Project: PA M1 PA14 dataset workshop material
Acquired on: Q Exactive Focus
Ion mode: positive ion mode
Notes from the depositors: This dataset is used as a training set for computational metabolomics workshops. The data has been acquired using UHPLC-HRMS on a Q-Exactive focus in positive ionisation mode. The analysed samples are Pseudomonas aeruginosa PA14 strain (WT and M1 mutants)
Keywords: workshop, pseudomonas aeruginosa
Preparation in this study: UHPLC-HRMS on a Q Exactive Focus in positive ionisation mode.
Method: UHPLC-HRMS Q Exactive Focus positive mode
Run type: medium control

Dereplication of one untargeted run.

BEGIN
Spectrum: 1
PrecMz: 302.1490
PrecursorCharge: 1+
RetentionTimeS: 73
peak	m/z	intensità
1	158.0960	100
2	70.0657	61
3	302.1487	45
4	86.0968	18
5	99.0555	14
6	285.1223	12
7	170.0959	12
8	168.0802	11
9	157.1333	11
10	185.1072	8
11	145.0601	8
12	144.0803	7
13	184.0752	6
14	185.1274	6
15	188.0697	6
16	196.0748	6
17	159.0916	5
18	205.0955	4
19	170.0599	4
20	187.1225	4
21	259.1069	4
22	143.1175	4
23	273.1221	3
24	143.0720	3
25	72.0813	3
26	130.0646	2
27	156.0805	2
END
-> Peaks explained: 158.0960 C11H12N+, 86.0968 C5H12N+, 70.0657 C4H8N+. Ion C16H20N3O3+, likely [M+H]+ of C16H19N3O3; structure open. Estimated probability 0.99.
Candidates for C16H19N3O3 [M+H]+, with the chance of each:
CC(NC(=O)C1Cc2c([nH]c3ccccc23)C(C)N1)C(=O)O (in silico) 0.18
something else 0.82

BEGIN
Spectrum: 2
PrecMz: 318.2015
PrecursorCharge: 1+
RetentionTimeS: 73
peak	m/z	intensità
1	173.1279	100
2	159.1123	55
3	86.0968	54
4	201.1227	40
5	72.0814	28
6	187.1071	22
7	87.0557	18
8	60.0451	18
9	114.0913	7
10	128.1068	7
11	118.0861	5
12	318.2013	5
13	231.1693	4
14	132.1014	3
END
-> Main product ions: 201.1227 C9H17N2O3+, 173.1279 C8H17N2O2+, 159.1123 C7H15N2O2+, 86.0968 C5H12N+. The ion is C14H28N3O5+. Class: Carboxylic acids and derivatives. Estimated probability 1.00.

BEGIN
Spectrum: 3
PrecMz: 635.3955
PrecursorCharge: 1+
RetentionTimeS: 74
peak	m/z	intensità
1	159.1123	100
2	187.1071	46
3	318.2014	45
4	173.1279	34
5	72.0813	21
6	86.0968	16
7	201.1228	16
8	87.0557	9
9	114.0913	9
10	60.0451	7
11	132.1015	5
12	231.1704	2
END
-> The ion is C28H55N6O10+. Estimated probability 0.98.
